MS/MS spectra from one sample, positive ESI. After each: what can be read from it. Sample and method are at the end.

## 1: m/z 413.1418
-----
[125.0968, 0.031] (C8H13O+)
[139.0402, 0.011]
[143.1081, 0.021]
[181.0517, 0.041]
[183.1006, 0.018]
[185.0445, 0.020] (C8H9O5+)
[189.0550, 0.050] (C11H9O3+)
[193.0885, 0.011]
[217.0773, 0.019]
[250.0809, 0.086] (C11H15NaO5+•)
[251.0885, 0.164] (C11H16NaO5+)
[252.0954, 0.020]
[282.1469, 0.026] (C15H22O5+•)
[413.1414, 1.000] (C17H26NaO10+ (precursor))
-----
Likely formula C17H26O10 ([M+Na]+, ion C17H26NaO10+). Eluted at 0.9 min.
Ranked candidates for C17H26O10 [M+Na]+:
- COc1cc(CC(O)CO)cc(OC)c1OC1OC(CO)C(O)C(O)C1O, p=48%
- not listed, p=52%

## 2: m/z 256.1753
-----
[89.0602, 1.000] (C4H9O2+)
[90.0645, 0.060]
[99.0456, 0.035]
[123.1172, 0.044] (C9H15+)
[133.0860, 0.642] (C6H13O3+)
[134.0895, 0.051]
[151.0965, 0.069] (C6H15O4+)
[177.1147, 0.088]
[195.1256, 0.051]
[215.0372, 0.040]
[216.0551, 0.066]
[239.1270, 0.052]
[239.1487, 0.787] (C10H23O6+ (loss of NH3))
[240.1564, 0.089]
-----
Composition C10H26NO6+; not identified further. This ion alone may not settle the call. Eluted at 1.0 min.

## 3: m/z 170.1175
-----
[81.0705, 0.355] (C6H9+ (loss of C3H7NO2))
[83.0497, 0.316] (C5H7O+ (loss of C4H9NO))
[89.0715, 0.485]
[94.0656, 0.204] (C6H8N+ (loss of C3H8O2))
[95.0496, 1.000] (C6H7O+ (loss of C3H9NO))
[97.0652, 0.239] (C6H9O+ (loss of C3H7NO))
[109.0651, 0.464] (C7H9O+ (loss of C2H7NO))
[111.0444, 0.474] (C6H7O2+ (loss of C3H9N))
[111.0808, 0.614] (C7H11O+ (loss of C2H5NO))
[125.0599, 0.633] (C7H9O2+ (loss of C2H7N))
[139.0390, 0.500]
[148.9770, 0.534]
[153.0910, 0.805] (C9H13O2+ (loss of NH3))
[170.1174, 0.460] (C9H16NO2+ (precursor))
-----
Composition C9H16NO2+; not identified further. Possibly formed in the source. Eluted at 0.7 min.

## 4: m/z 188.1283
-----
[81.0705, 0.188] (C6H9+)
[86.0606, 1.000] (C4H8NO+)
[86.0970, 0.338] (C5H12N+)
[95.0496, 0.157] (C6H7O+ (loss of C3H11NO2))
[97.0653, 0.104] (C6H9O+ (loss of C3H9NO2))
[99.0446, 0.178] (C5H7O2+ (loss of C4H11NO))
[114.1281, 0.186] (C7H16N+ (loss of C2H2O3))
[125.0598, 0.187] (C7H9O2+ (loss of C2H9NO))
[127.1231, 0.431]
[128.1434, 0.140]
[132.1020, 0.204] (C6H14NO2+ (loss of C3H4O))
[141.0909, 0.119] (C8H13O2+ (loss of CH5NO))
[143.1177, 0.229]
[188.1284, 0.523] (C9H18NO3+ (precursor))
-----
Composition C9H18NO3+; not identified further. Eluted at 0.6 min.

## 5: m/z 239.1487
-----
[89.0602, 1.000] (C4H9O2+)
[90.0634, 0.044]
[95.0495, 0.032]
[99.0445, 0.028]
[107.0706, 0.030]
[133.0860, 0.408] (C6H13O3+)
[134.0889, 0.030]
[151.0962, 0.047] (C6H15O4+ (loss of C4H8O2))
[163.0750, 0.027]
[167.0705, 0.027]
[177.1125, 0.041] (C8H17O4+ (loss of C2H6O2))
[195.1226, 0.129] (C8H19O5+ (loss of C2H4O))
[223.0943, 0.028]
[239.1478, 0.090] (C10H23O6+ (precursor))
-----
Composition C10H23O6+; not identified further. Class: Organooxygen compounds. Possibly formed in the source. Eluted at 0.9 min.

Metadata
Source given for the study: Bike
Mass spectrometer: Q Exactive
Preparation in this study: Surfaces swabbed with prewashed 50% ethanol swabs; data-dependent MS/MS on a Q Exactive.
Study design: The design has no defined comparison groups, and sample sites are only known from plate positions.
Extract: 50% ethanol swab
Material: swab of bike, helmet or lock surface
Setting: bike and helmet surfaces
Project: Wide MS Course Human Habitat Group 1
